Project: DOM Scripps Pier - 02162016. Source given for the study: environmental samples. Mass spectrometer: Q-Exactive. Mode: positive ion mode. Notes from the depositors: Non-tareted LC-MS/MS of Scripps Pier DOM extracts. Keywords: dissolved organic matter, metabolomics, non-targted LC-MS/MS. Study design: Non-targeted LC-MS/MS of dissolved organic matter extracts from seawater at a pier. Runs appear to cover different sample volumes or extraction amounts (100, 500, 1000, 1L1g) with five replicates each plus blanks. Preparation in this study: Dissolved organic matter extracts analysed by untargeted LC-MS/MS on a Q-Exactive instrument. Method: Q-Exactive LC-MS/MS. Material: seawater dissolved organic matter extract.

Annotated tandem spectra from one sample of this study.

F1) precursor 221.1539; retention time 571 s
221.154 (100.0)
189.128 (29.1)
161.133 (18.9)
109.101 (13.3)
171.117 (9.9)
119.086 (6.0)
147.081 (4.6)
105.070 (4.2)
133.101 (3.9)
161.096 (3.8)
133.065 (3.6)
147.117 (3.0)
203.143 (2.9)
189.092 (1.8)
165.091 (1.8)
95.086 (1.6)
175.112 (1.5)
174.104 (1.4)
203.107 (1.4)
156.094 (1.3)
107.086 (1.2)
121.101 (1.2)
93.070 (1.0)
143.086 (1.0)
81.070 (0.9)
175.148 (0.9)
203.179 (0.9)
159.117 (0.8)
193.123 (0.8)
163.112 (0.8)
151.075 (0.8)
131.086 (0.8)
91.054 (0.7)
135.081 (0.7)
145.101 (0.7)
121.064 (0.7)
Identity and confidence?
Ion formula C14H21O2+; adduct and structure open. (p = 1.00).
Peak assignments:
  221.154 C14H21O2+ precursor
  203.143 C14H19O+ loss of H2O
  189.128 C13H17O+ loss of CH4O
  175.112 C12H15O+ loss of C2H6O
  171.117 C13H15+ loss of CH6O2
  165.091 C10H13O2+ loss of C4H8
  161.133 C12H17+ loss of C2H4O2
  161.096 C11H13O+ loss of C3H8O
  147.117 C11H15+ loss of C3H6O2
  147.081 C10H11O+ loss of C4H10O
  133.101 C10H13+ loss of C4H8O2
  133.065 C9H9O+ loss of C5H12O
  121.101 C9H13+
  119.086 C9H11+
  109.101 C8H13+
  107.086 C8H11+
  105.070 C8H9+
  95.086 C7H11+

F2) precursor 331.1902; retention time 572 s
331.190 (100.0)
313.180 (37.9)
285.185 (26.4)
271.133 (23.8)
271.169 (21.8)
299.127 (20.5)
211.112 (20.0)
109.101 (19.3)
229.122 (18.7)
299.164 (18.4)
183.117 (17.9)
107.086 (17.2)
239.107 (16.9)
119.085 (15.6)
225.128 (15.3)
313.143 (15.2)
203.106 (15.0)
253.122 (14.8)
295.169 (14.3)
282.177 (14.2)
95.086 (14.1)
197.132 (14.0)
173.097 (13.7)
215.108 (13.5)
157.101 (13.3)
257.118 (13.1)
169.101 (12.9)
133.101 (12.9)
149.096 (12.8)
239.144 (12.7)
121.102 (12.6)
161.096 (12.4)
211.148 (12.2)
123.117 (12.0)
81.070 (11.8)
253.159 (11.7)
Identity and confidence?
Ion formula C20H27O4+; adduct and structure open. (p = 0.99).
Peak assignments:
  331.190 C20H27O4+ precursor
  313.180 C20H25O3+ loss of H2O
  299.164 C19H23O3+ loss of CH4O
  295.169 C20H23O2+ loss of 2 H2O
  285.185 C19H25O2+ loss of CH2O2
  271.169 C18H23O2+ loss of C2H4O2
  271.133 C17H19O3+ loss of C3H8O
  257.118 C16H17O3+ loss of C4H10O
  253.159 C18H21O+ loss of C2H6O3
  253.122 C17H17O2+ loss of C3H10O2
  239.144 C17H19O+ loss of C3H8O3
  229.122 C15H17O2+
  225.128 C16H17O+
  215.108 C14H15O2+
  211.148 C16H19+
  211.112 C15H15O+
  203.106 C13H15O2+
  197.132 C15H17+
  183.117 C14H15+
  173.097 C12H13O+
  169.101 C13H13+
  161.096 C11H13O+
  157.101 C12H13+
  149.096 C10H13O+
  133.101 C10H13+
  123.117 C9H15+
  121.102 C9H13+
  119.085 C9H11+
  109.101 C8H13+
  107.086 C8H11+
  95.086 C7H11+
  81.070 C6H9+

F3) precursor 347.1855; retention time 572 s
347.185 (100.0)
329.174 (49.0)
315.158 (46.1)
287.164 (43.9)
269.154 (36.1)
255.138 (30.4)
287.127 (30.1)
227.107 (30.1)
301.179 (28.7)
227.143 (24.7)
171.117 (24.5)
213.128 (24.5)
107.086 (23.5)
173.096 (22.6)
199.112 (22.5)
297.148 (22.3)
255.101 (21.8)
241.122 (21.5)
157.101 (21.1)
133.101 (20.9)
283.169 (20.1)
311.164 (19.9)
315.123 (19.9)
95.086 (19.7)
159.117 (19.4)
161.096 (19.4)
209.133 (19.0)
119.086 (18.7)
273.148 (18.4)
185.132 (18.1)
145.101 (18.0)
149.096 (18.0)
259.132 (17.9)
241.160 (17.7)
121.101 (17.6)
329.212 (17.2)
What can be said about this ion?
Ion formula C20H27O5+; adduct and structure open. (p = 1.00).
Peak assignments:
  347.185 C20H27O5+ precursor
  329.174 C20H25O4+ loss of H2O
  315.158 C19H23O4+ loss of CH4O
  311.164 C20H23O3+ loss of 2 H2O
  301.179 C19H25O3+ loss of CH2O2
  297.148 C19H21O3+ loss of CH6O2
  287.164 C18H23O3+ loss of C2H4O2
  287.127 C17H19O4+ loss of C3H8O
  283.169 C19H23O2+ loss of CH2O2 + H2O
  273.148 C17H21O3+ loss of C3H6O2
  269.154 C18H21O2+ loss of C2H6O3
  259.132 C16H19O3+ loss of C4H8O2
  255.138 C17H19O2+ loss of C3H8O3
  241.160 C17H21O+
  241.122 C16H17O2+
  227.143 C16H19O+
  227.107 C15H15O2+
  213.128 C15H17O+
  209.133 C16H17+
  199.112 C14H15O+
  185.132 C14H17+
  173.096 C12H13O+
  171.117 C13H15+
  161.096 C11H13O+
  159.117 C12H15+
  157.101 C12H13+
  149.096 C10H13O+
  145.101 C11H13+
  133.101 C10H13+
  121.101 C9H13+
  119.086 C9H11+
  107.086 C8H11+
  95.086 C7H11+

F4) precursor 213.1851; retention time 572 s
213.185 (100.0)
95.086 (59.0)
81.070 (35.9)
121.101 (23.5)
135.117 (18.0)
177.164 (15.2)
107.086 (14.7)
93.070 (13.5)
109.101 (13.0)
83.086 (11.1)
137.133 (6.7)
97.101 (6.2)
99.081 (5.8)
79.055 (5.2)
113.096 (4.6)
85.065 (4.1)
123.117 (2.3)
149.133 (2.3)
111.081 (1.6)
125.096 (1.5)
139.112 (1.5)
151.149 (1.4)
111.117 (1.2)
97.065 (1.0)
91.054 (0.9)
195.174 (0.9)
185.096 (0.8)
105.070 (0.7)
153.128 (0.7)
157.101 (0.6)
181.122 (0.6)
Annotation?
Ion C13H25O2+, likely [M+H]+ of C13H24O2; structure open. (p = 0.90).
Peak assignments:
  213.185 C13H25O2+ precursor
  177.164 C13H21+ loss of 2 H2O
  137.133 C10H17+ loss of C3H8O2
  135.117 C10H15+ loss of C3H10O2
  113.096 C7H13O+
  109.101 C8H13+
  107.086 C8H11+
  99.081 C6H11O+
  97.101 C7H13+
  95.086 C7H11+
  93.070 C7H9+
  85.065 C5H9O+
  83.086 C6H11+
  81.070 C6H9+
  79.055 C6H7+

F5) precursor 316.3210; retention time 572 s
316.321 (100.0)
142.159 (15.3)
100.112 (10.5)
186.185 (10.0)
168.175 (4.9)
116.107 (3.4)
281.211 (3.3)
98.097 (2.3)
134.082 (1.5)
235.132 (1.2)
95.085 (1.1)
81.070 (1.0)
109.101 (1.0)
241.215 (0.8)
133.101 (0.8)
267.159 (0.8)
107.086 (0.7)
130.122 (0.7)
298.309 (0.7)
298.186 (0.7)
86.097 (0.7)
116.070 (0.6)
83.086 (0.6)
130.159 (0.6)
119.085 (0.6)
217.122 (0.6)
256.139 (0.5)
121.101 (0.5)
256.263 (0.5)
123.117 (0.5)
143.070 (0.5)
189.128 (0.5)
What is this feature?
Ion C19H42NO2+, likely [M+H]+ of C19H41NO2; structure open. (p = 0.95).
Peak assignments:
  316.321 C19H42NO2+ precursor
  186.185 C11H24NO+
  168.175 C11H22N+
  142.159 C9H20N+
  130.122 C7H16NO+
  116.107 C6H14NO+
  109.101 C8H13+
  107.086 C8H11+
  100.112 C6H14N+
  98.097 C6H12N+
  95.085 C7H11+
  86.097 C5H12N+
  81.070 C6H9+
Candidates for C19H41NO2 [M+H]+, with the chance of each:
  1-(dibutylamino)-3-octoxypropan-2-ol, CCCCCCCCOCC(O)CN(CCCC)CCCC (0.41)
  something else (0.59)

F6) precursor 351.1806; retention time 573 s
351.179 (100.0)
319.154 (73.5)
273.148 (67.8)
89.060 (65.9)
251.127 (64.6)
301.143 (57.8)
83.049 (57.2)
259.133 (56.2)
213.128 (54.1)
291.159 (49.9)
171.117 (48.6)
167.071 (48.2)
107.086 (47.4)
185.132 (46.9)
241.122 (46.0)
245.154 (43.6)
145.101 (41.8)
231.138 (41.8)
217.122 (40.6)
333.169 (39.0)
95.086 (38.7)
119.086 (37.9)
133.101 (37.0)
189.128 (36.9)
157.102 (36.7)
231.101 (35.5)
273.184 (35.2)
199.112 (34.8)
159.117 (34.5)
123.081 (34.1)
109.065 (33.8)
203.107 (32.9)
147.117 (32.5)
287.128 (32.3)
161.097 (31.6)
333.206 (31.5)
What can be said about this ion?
Ion C19H27O6+, likely [M+H]+ of C19H26O6; structure open. (p = 0.82).
Peak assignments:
  351.179 C19H27O6+ precursor
  333.169 C19H25O5+ loss of H2O
  319.154 C18H23O5+ loss of CH4O
  301.143 C18H21O4+ loss of CH6O2
  291.159 C17H23O4+ loss of C2H4O2
  287.128 C17H19O4+ loss of C2H8O2
  273.148 C17H21O3+ loss of C2H6O3
  259.133 C16H19O3+ loss of C3H8O3
  251.127 C14H19O4+
  245.154 C16H21O2+
  241.122 C16H17O2+
  231.138 C15H19O2+
  231.101 C14H15O3+
  217.122 C14H17O2+
  213.128 C15H17O+
  203.107 C13H15O2+
  199.112 C14H15O+
  189.128 C13H17O+
  185.132 C14H17+
  171.117 C13H15+
  167.071 C9H11O3+
  161.097 C11H13O+
  159.117 C12H15+
  157.102 C12H13+
  147.117 C11H15+
  145.101 C11H13+
  133.101 C10H13+
  123.081 C8H11O+
  119.086 C9H11+
  109.065 C7H9O+
  107.086 C8H11+
  95.086 C7H11+
  89.060 C4H9O2+
  83.049 C5H7O+

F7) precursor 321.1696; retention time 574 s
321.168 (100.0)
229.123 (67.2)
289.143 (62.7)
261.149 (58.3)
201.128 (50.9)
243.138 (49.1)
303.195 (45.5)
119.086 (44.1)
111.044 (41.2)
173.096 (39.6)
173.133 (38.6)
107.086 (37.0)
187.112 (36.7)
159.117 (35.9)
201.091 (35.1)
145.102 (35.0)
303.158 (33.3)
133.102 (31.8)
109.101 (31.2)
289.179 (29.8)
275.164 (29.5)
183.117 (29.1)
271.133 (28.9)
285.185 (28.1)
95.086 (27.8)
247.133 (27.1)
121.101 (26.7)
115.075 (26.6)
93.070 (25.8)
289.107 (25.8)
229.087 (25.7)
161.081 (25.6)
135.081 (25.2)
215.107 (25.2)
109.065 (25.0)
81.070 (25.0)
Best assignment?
Ion formula C18H25O5+; adduct and structure open. (p = 1.00).
Peak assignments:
  321.168 C18H25O5+ precursor
  303.158 C18H23O4+ loss of H2O
  289.143 C17H21O4+ loss of CH4O
  275.164 C17H23O3+ loss of CH2O2
  271.133 C17H19O3+ loss of CH6O2
  261.149 C16H21O3+ loss of C2H4O2
  247.133 C15H19O3+ loss of C3H6O2
  243.138 C16H19O2+ loss of C2H6O3
  229.123 C15H17O2+ loss of C3H8O3
  215.107 C14H15O2+
  201.128 C14H17O+
  201.091 C13H13O2+
  187.112 C13H15O+
  183.117 C14H15+
  173.133 C13H17+
  173.096 C12H13O+
  161.081 C7H13O4+
  159.117 C12H15+
  145.102 C11H13+
  135.081 C9H11O+
  133.102 C10H13+
  121.101 C9H13+
  119.086 C9H11+
  115.075 C6H11O2+
  111.044 C6H7O2+
  109.101 C8H13+
  109.065 C7H9O+
  107.086 C8H11+
  95.086 C7H11+
  93.070 C7H9+
  81.070 C6H9+

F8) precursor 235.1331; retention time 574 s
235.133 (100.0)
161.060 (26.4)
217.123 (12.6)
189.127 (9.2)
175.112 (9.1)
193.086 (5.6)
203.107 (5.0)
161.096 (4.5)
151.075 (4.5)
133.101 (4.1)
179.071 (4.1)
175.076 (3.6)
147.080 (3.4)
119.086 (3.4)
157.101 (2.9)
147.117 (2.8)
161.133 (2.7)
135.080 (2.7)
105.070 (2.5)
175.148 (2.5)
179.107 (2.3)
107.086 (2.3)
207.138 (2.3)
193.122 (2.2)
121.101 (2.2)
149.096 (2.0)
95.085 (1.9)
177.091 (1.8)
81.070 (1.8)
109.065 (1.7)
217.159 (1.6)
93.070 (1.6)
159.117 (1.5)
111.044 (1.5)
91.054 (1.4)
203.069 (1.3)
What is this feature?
Ion C14H19O3+, likely [M+H]+ of C14H18O3; structure open. (p = 0.72).
Peak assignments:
  235.133 C14H19O3+ precursor
  217.123 C14H17O2+ loss of H2O
  207.138 C13H19O2+ loss of CO
  203.107 C13H15O2+ loss of CH4O
  193.122 C12H17O2+ loss of C2H2O
  193.086 C11H13O3+ loss of C3H6
  189.127 C13H17O+ loss of CH2O2
  179.107 C11H15O2+ loss of C3H4O
  179.071 C10H11O3+ loss of C4H8
  177.091 C11H13O2+ loss of C3H6O
  175.112 C12H15O+ loss of C2H4O2
  175.076 C11H11O2+ loss of C3H8O
  161.133 C12H17+ loss of C2H2O3
  161.096 C11H13O+ loss of C3H6O2
  161.060 C10H9O2+ loss of C4H10O
  159.117 C12H15+ loss of C2H4O3
  157.101 C12H13+ loss of C2H6O3
  151.075 C9H11O2+ loss of C5H8O
  149.096 C10H13O+ loss of C4H6O2
  147.117 C11H15+ loss of C3H4O3
  147.080 C10H11O+ loss of C4H8O2
  135.080 C9H11O+
  133.101 C10H13+
  121.101 C9H13+
  119.086 C9H11+
  111.044 C6H7O2+
  109.065 C7H9O+
  107.086 C8H11+
  105.070 C8H9+
  95.085 C7H11+
  93.070 C7H9+
  91.054 C7H7+
  81.070 C6H9+
